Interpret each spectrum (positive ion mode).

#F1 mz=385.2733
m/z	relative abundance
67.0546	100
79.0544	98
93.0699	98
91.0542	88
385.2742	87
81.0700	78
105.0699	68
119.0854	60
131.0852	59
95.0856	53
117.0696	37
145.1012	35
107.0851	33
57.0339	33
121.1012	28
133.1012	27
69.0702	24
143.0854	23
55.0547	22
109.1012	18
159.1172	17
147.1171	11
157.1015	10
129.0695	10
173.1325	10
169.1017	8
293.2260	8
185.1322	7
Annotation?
Main product ions: 93.0699 C7H9+, 79.0544 C6H7+, 67.0546 C5H7+. Composition C25H37O3+; not identified further. Estimated probability 0.99. Retention time: 6.1 min.

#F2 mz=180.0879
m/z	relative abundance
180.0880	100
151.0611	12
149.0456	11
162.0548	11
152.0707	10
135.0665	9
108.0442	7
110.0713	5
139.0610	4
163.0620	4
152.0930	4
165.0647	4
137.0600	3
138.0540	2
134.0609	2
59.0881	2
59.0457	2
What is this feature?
Fragment formulas: 151.0611 C6H7N4O+, 149.0456 C6H5N4O+. Composition C7H10N5O+; not identified further. Estimated probability 1.00. Retention time: 0.6 min.

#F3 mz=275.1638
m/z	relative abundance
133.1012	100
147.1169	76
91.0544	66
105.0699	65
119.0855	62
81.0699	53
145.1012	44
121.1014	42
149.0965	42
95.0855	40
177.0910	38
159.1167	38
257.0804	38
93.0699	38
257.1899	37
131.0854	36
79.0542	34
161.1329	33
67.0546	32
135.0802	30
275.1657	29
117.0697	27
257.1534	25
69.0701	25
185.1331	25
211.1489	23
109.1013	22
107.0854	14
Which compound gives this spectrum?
Fragments: 147.1169 C11H15+, 133.1012 C10H13+. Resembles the [M+H]+ spectrum of 8a-methyl-3,5-dimethylidene-dodecahydronaphtho[2,3-b]furan-2-one (C=C1C(=O)OC2CC3(C)CCCC(=C)C3CC12, m/z 233.1536); the precursor differs by +C2H2O. That gives C17H22O3 ([M+H]+). The link is tentative. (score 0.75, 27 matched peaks). Retention time: 4.9 min.

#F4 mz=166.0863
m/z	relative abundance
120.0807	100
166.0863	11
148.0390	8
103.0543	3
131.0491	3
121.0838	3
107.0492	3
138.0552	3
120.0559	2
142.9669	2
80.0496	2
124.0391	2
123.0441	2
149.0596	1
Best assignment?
The precursor loses CH2O2 (formic acid (or H2O + CO)) to 120.0807. Characteristic ions: 120.0807 phenylalanine immonium. Neutral formula C9H11NO2 ([M+H]+); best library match Phenylalanine, SMILES NC(Cc1ccccc1)C(=O)O. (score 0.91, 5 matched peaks). Retention time: 0.5 min.

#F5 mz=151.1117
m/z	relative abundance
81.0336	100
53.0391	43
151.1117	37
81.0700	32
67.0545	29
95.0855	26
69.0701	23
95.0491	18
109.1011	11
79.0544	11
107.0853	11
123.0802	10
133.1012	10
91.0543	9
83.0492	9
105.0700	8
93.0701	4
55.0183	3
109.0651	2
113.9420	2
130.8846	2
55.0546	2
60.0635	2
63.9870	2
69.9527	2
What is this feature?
Composition C10H15O+; not identified further. Estimated probability 1.00. Retention time: 6.6 min.

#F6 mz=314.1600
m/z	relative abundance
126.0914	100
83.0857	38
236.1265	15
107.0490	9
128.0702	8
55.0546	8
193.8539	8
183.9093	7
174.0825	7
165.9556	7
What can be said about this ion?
Assigned ions: 128.0702 C6H10NO2+, 126.0914 C7H12NO+, 107.0490 C7H7O+, 83.0857 C6H11+. Composition C15H24NO6+; not identified further. Estimated probability 0.97. Retention time: 3.3 min.

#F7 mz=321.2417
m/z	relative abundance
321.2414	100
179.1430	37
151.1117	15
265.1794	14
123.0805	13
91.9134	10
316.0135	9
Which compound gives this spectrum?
Fragments: 265.1794 C16H25O3+, 179.1430 C12H19O+, 151.1117 C10H15O+, 123.0805 C8H11O+. Composition C20H33O3+; not identified further. Estimated probability 0.99. Retention time: 6.4 min.

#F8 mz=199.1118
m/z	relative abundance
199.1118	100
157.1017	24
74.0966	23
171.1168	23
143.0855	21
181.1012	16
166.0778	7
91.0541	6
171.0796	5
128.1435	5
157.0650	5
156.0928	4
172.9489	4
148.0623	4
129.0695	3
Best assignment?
Peaks explained: 181.1012 C14H13+, 171.1168 C13H15+, 157.1017 C12H13+, 143.0855 C11H11+. Composition C14H15O+; not identified further. Estimated probability 1.00. Retention time: 3.2 min.

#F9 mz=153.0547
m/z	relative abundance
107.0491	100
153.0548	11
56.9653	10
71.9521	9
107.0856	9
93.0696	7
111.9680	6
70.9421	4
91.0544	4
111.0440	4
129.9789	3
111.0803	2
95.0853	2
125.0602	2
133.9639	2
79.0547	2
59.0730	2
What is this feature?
C8H9O3+; most likely C8H8O3 as [M+H]+. No structure assigned. Estimated probability 0.99. Retention time: 2.9 min.
Ranked candidates for C8H8O3 [M+H]+: 4-hydroxyphenylacetic acid, O=C(O)Cc1ccc(O)cc1 0.38; none of these 0.62

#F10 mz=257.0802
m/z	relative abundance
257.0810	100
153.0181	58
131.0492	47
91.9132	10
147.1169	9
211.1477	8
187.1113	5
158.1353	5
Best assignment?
Assigned ions: 153.0181 C7H5O4+, 131.0492 C9H7O+. C15H13O4+; most likely C15H12O4 as [M+H]+. No structure assigned. Estimated probability 0.92. Retention time: 5.1 min.
Ranked candidates for C15H12O4 [M+H]+: O=C1CC(=C2C=CCC=C2)Oc2cc(O)cc(O)c21 (in silico) 0.10; Pinocembrin chalcone, O=C(C=Cc1ccccc1)c1c(O)cc(O)cc1O 0.07; none of these 0.83

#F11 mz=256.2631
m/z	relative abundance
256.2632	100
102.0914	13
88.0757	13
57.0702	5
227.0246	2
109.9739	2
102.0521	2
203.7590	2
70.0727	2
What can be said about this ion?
Main product ions: 102.0914 C5H12NO+, 88.0757 C4H10NO+. C16H34NO+; most likely C16H33NO as [M+H]+. No structure assigned. Estimated probability 0.95. Retention time: 7.6 min.
Ranked candidates for C16H33NO [M+H]+: Palmitamide, CCCCCCCCCCCCCCCC(N)=O 0.43; 4-Dodecylmorpholine, CCCCCCCCCCCCN1CCOCC1 0.04; none of these 0.53

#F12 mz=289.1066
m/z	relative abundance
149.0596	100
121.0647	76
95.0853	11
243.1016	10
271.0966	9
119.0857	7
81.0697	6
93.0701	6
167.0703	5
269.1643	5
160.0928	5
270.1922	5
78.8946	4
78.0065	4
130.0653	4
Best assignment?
Assigned ions: 149.0596 C9H9O2+, 121.0647 C8H9O+. C16H17O5+; most likely C16H16O5 as [M+H]+. No structure assigned. Estimated probability 0.90. Retention time: 4.4 min.

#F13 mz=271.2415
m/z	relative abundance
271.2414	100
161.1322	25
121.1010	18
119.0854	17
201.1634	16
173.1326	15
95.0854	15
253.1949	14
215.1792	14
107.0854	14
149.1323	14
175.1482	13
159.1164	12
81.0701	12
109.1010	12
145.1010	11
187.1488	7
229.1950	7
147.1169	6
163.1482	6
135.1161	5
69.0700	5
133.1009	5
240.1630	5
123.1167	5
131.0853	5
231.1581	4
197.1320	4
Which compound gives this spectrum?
Peaks explained: 161.1322 C12H17+, 121.1010 C9H13+, 119.0854 C9H11+. Composition C20H31+; not identified further. Estimated probability 1.00. Retention time: 7.1 min.

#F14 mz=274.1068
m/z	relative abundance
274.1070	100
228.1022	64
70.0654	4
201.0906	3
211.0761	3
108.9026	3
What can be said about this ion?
Main product ions: 228.1022 C14H14NO2+, 211.0761 C14H11O2+, 201.0906 C13H13O2+, 70.0654 C4H8N+. C15H16NO4+; most likely C15H15NO4 as [M+H]+. No structure assigned. Estimated probability 0.76. Retention time: 2.6 min.

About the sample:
Source: Mus musculus
Acquired on: Q Exactive
This injection: time: day -1; setting: normal light:dark cycle; method: C18 reverse phase, positive mode, Q Exactive; strain: C57BL/6N; latitude and longitude as deposited: 40.10 N, 107.25 W; material: feces; treatment: vehicle (borate-buffered saline); social defeat: SD
Study: ONR Primary - Stool
Accession: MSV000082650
